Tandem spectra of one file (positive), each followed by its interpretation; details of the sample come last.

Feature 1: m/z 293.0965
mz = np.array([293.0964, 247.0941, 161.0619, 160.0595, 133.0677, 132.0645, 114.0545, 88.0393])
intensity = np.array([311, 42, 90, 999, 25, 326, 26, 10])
assignment = ["C10H17N2O8+ precursor", "", "", "C6H10NO4+ (piece *CCN(CC(=O)O)CC(=O)O)", "", "C5H10NO3+ loss of C5H7NO5", "C5H8NO2+ loss of C5H9NO6", "C3H6NO2+"]
Annotation: Level 2: EDTA | C10H16N2O8 | [M+H]+ | O=C(O)CN(CCN(CC(=O)O)CC(=O)O)CC(=O)O A positional isomer or stereoisomer could give the same spectrum. It comes off at 0.3 min.

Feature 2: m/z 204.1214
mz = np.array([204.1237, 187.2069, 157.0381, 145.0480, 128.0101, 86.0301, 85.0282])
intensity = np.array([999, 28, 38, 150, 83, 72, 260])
assignment = ["C9H18NO4+ precursor", "", "", "C6H9O4+ loss of C3H9N", "", "", "C4H5O2+ loss of C5H13NO2"]
Annotation: Ion formula C9H18NO4+; adduct and structure open. Confidence 1.00. It comes off at 0.4 min.

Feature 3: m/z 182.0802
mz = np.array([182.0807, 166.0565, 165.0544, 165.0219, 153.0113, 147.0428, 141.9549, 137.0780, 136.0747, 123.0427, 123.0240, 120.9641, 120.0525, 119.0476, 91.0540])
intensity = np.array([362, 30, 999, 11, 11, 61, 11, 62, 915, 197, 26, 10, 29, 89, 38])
assignment = ["C9H12NO3+ precursor", "", "C9H9O3+ loss of NH3", "", "", "C9H7O2+ loss of H2O + NH3", "", "", "C8H10NO+ loss of CH2O2", "C7H7O2+ loss of C2H5NO", "", "", "", "C8H7O+ loss of CH5NO2", "C7H7+ loss of C2H5NO3"]
Annotation: C9H11NO3, seen as [M+H]+. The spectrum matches Tyrosine, NC(Cc1ccc(O)cc1)C(=O)O (MSI level 2). A positional isomer or stereoisomer could give the same spectrum. It comes off at 0.4 min.

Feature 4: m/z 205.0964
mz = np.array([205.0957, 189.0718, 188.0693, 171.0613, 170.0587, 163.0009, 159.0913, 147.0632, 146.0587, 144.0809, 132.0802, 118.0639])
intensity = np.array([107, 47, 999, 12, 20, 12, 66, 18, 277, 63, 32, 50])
assignment = ["C11H13N2O2+ precursor", "", "C11H10NO2+ loss of NH3", "", "C11H8NO+ loss of H2O + NH3", "", "C10H11N2+ loss of CH2O2", "", "C9H8NO+ loss of C2H5NO", "C10H10N+ loss of CH3NO2", "C9H10N+ loss of C2H3NO2", "C8H8N+ loss of C3H5NO2"]
Annotation: Neutral formula C11H12N2O2 ([M+H]+); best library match Tryptophan, SMILES NC(Cc1c[nH]c2ccccc12)C(=O)O. The spectrum does not separate it from O=C(O)CNCc1c[nH]c2ccccc12. It comes off at 1.3 min.

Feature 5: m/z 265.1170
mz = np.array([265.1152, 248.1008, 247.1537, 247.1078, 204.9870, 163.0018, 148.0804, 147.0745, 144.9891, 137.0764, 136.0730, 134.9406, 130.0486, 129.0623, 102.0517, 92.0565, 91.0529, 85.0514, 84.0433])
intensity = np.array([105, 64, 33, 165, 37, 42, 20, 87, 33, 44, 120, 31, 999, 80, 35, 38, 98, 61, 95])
assignment = ["C13H17N2O4+ precursor", "", "", "C13H15N2O3+ loss of H2O", "", "", "", "C5H11N2O3+ loss of C8H6O", "", "", "", "", "C5H8NO3+ loss of C8H9NO", "", "", "", "C7H7+ loss of C6H10N2O4", "", "C4H6NO+ loss of C9H11NO3"]
Annotation: Formula C13H16N2O4, ion [M+H]+. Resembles Phenylacetylglutamine (N=C(O)CCC(N=C(O)Cc1ccccc1)C(=O)O) but not peak for peak; possibly an isomer. It comes off at 2.2 min.

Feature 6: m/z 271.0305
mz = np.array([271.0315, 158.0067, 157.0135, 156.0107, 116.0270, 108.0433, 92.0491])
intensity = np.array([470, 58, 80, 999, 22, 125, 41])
assignment = ["C9H11N4O2S2+ precursor", "", "", "C6H6NO2S+ (piece *S(=O)(=O)c1ccc(N)cc1)", "C3H6N3S+ loss of C6H5NO2S", "C6H6NO+ loss of C3H5N3OS2", "C6H6N+ (piece *c1ccc(N)cc1)"]
Annotation: Putatively sulfamethizole (C9H10N4O2S2, [M+H]+): Cc1nnc(NS(=O)(=O)c2ccc(N)cc2)s1. It comes off at 2.5 min.

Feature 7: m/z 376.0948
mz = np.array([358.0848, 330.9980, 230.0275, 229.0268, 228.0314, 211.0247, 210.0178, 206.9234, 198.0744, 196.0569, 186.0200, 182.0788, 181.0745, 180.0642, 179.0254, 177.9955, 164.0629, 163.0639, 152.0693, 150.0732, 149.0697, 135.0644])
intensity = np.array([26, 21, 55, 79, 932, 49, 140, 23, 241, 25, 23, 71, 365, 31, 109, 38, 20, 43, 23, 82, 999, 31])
assignment = ["C17H16N3O4S+ loss of H2O", "", "C12H8NO2S+ loss of C5H10N2O3", "", "C9H10NO4S+ (piece *S(=O)Cc1ncc(C(=O)O)c(OC)c1C)", "", "", "", "C9H12NO4+ loss of C8H6N2OS", "", "", "", "C12H9N2+ loss of C5H9NO5S", "C9H10NO3+ (piece *Cc1ncc(C(=O)O)c(OC)c1C)", "C8H7N2OS+ loss of C9H11NO4", "", "", "", "", "", "C8H9N2O+ (piece *c1nc2cc(OC)ccc2[nH]1)", ""]
Annotation: C17H17N3O5S, [M+H]+, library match (level 2). SMILES COc1ccc2[nH]c(S(=O)Cc3ncc(C(=O)O)c(OC)c3C)nc2c1. It comes off at 2.6 min.

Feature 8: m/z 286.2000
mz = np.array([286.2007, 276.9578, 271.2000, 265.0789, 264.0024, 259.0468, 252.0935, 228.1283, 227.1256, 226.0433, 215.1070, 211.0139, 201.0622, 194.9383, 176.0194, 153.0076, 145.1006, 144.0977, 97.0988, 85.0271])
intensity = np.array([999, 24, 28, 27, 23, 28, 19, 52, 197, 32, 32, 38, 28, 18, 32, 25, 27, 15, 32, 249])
assignment = ["C15H28NO4+ precursor", "", "", "", "", "", "", "", "C12H19O4+ loss of C3H9N", "", "", "", "", "", "", "", "C11H13+ loss of C4H15NO4", "", "", "C4H5O2+"]
Annotation: Ion formula C15H28NO4+; adduct and structure open. Confidence 0.99. It comes off at 2.9 min.

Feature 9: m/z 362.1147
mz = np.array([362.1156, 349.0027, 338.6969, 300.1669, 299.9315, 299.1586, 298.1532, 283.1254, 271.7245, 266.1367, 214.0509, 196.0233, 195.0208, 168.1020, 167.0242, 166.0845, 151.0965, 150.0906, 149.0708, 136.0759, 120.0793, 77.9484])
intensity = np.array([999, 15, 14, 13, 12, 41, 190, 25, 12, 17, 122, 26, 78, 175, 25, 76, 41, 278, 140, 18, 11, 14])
assignment = ["C17H20N3O4S+ precursor", "", "", "", "", "", "C17H20N3O2+ loss of O2S", "", "", "", "C9H12NO3S+ (piece *S(=O)(=O)Cc1ncc(C)c(OC)c1C)", "", "", "C9H14NO2+ loss of C8H6N2O2S", "", "C9H12NO2+ loss of C8H8N2O2S", "", "C9H12NO+ (piece *Cc1ncc(C)c(OC)c1C)", "C8H9N2O+ (piece *c1nc2ccc(OC)cc2[nH]1)", "C8H10NO+ (piece *c1ncc(C)c(OC)c1C)", "", ""]
Annotation: Best structure, with high confidence: Omeprazole sulfone, COc1ccc2nc(S(=O)(=O)Cc3ncc(C)c(OC)c3C)[nH]c2c1 (C17H19N3O4S, [M+H]+). Confidence 0.93. It comes off at 3.0 min.
Structure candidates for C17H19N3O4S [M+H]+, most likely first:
- Omeprazole sulfone, COc1ccc2nc(S(=O)(=O)Cc3ncc(C)c(OC)c3C)[nH]c2c1, p=93%
- not listed, p=7%

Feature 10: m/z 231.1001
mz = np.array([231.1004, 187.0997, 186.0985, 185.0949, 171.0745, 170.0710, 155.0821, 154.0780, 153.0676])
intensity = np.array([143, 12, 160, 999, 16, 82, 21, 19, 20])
assignment = ["C14H15O3+ precursor", "", "", "C13H13O+ loss of CH2O2", "", "", "", "", ""]
Annotation: C14H15O3+; most likely C14H14O3 as [M+H]+. No structure assigned. Confidence 0.97. It comes off at 3.7 min.

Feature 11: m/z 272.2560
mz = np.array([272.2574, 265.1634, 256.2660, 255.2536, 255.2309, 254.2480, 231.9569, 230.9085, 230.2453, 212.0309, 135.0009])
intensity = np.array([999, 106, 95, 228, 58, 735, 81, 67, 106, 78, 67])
assignment = ["C16H34NO2+ precursor", "", "", "", "C16H31O2+ loss of NH3", "C16H32NO+ loss of H2O", "", "", "C14H32NO+ loss of C2H2O", "", ""]
Annotation: Ion formula C16H34NO2+; adduct and structure open. Confidence 1.00. It comes off at 3.8 min.

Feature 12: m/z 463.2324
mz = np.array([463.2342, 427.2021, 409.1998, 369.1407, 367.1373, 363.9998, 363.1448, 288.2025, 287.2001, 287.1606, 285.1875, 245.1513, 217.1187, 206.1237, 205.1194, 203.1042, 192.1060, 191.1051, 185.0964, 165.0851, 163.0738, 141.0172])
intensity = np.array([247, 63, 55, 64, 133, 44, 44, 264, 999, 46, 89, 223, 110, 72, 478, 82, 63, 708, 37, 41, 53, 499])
assignment = ["C25H35O8+ precursor", "", "C25H29O5+ loss of 3 H2O", "", "C18H23O8+ loss of C7H12", "", "C19H23O7+ loss of C6H12O", "", "C19H27O2+ loss of C6H8O6", "C18H23O3+ loss of C7H12O5", "", "C16H21O2+", "", "", "", "C13H15O2+", "", "C12H15O2+", "", "", "C10H11O2+", "C6H5O4+"]
Annotation: Ion formula C25H35O8+; adduct and structure open. Confidence 0.98. It comes off at 3.8 min.

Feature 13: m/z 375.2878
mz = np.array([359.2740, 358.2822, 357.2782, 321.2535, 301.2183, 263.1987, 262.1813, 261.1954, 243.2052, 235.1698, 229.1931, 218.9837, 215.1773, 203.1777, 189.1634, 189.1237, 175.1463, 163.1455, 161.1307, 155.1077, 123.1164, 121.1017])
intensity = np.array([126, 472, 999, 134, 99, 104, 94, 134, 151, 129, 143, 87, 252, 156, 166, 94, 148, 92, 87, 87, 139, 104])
assignment = ["", "", "C24H37O2+ loss of H2O", "", "", "C17H27O2+ loss of C7H12O", "", "", "", "C15H23O2+ loss of C9H16O", "C17H25+ loss of C7H14O3", "", "C16H23+ loss of C8H16O3", "C15H23+ loss of C9H16O3", "C14H21+ loss of C10H18O3", "", "C13H19+", "", "C12H17+", "", "C9H15+", "C9H13+"]
Annotation: Ion formula C24H39O3+; adduct and structure open. Likely class: Steroids and steroid derivatives. Confidence 1.00. It comes off at 4.1 min.

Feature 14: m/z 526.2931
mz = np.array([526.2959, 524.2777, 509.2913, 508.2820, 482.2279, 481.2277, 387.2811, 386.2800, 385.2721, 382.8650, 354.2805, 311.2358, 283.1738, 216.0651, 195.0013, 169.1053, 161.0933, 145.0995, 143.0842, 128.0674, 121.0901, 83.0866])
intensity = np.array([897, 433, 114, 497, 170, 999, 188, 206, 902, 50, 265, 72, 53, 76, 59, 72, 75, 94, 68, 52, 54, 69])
assignment = ["C27H45NO7P+ precursor", "", "C27H44NO6P+•", "C27H43NO6P+ loss of H2O", "C24H37NO7P+ loss of C3H8", "", "", "C21H41NO3P+ loss of C6H4O4", "C25H37O3+ loss of C2H8NO4P", "", "", "C22H31O+", "", "C12H10NO3+", "", "", "", "C11H13+", "C11H11+", "", "", ""]
Annotation: LPE 22:6, C27H44NO7P, [M+H]+; lysophosphatidylethanolamine by its class-specific fragments. The chain is known only by its carbons and double bonds. It comes off at 4.2 min.

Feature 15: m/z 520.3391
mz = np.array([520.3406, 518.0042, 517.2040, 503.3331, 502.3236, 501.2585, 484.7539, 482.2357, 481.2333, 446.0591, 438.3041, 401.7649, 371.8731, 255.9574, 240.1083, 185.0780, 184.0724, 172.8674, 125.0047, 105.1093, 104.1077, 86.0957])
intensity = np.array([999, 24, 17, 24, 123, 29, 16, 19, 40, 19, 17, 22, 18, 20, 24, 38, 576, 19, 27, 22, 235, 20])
assignment = ["C26H51NO7P+ precursor", "", "", "", "C26H49NO6P+ loss of H2O", "", "", "", "", "", "", "", "", "", "", "", "C5H15NO4P+", "", "", "", "C5H14NO+", ""]
Annotation: LPC 18:2, C26H50NO7P, [M+H]+; lysophosphatidylcholine by its class-specific fragments. The chain is known only by its carbons and double bonds. It comes off at 4.3 min.

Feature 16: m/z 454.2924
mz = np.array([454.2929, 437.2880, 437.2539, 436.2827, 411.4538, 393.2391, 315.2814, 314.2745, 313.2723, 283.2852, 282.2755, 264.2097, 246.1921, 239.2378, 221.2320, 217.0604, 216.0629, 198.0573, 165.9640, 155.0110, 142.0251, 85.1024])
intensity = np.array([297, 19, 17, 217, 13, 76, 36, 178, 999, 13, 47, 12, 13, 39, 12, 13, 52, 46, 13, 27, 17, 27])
assignment = ["C21H45NO7P+ precursor", "", "", "C21H43NO6P+ loss of H2O", "", "C19H38O6P+ loss of C2H7NO", "", "", "C19H37O3+ loss of C2H8NO4P", "", "C18H36NO+ loss of C3H9O6P", "", "", "", "", "", "", "", "", "", "", ""]
Annotation: [M+H]+ of LPE 16:0, C21H44NO7P (rule-based lipid annotation). It comes off at 4.3 min.

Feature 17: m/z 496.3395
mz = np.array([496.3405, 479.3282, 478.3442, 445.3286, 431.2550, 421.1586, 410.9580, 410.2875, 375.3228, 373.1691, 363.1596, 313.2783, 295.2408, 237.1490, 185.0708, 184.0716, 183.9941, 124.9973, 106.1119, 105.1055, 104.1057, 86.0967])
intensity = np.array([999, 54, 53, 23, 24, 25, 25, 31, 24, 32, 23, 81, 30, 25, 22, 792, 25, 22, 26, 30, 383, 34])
assignment = ["C24H51NO7P+ precursor", "", "", "", "", "", "", "", "", "", "", "", "", "", "", "C5H15NO4P+", "", "", "", "", "C5H14NO+", "C5H12N+"]
Annotation: Fragments are those of a lysophosphatidylcholine. Mass fits LPC 16:0, C24H50NO7P, as [M+H]+. It comes off at 4.4 min.

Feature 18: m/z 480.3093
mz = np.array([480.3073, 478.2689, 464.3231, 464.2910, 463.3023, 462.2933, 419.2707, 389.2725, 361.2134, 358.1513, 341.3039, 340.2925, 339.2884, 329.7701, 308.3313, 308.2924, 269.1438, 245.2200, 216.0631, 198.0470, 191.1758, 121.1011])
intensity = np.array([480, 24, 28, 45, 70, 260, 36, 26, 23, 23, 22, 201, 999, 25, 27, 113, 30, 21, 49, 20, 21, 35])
assignment = ["C23H47NO7P+ precursor", "", "", "", "", "C23H45NO6P+ loss of H2O", "", "", "", "", "", "", "C21H39O3+ loss of C2H8NO4P", "", "", "C20H38NO+ loss of C3H9O6P", "", "", "", "", "", ""]
Annotation: Fragments are those of a lysophosphatidylethanolamine. Mass fits LPE 18:1, C23H46NO7P, as [M+H]+. Double-bond position and branching are not determined. It comes off at 4.4 min.

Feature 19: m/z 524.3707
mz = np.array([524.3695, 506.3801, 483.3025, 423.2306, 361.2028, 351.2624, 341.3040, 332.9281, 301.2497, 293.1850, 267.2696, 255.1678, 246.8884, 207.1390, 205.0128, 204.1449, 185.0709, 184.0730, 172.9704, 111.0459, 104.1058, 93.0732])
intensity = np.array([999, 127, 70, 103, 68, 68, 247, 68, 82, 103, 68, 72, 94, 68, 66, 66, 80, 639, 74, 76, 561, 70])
assignment = ["C26H55NO7P+ precursor", "", "", "", "", "C18H40O4P+ loss of C8H15NO3", "C21H41O3+ loss of C5H14NO4P", "", "", "C14H30O4P+", "", "", "", "", "", "", "", "C5H15NO4P+", "", "", "C5H14NO+", ""]
Annotation: [M+H]+ of LPC 18:0, C26H54NO7P (rule-based lipid annotation). The spectrum gives chain length, not branching or attachment site. It comes off at 4.7 min.

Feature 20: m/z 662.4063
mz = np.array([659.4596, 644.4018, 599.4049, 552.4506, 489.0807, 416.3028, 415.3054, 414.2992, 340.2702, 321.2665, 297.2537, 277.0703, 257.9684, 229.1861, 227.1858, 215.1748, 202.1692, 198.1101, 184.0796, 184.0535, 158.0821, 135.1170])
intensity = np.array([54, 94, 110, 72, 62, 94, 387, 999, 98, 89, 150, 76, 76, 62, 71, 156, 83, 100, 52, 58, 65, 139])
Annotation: No annotation. It comes off at 5.0 min.

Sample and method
Source: Homo sapiens
Mass spectrometer: maXis
Study: DrugMetabolism
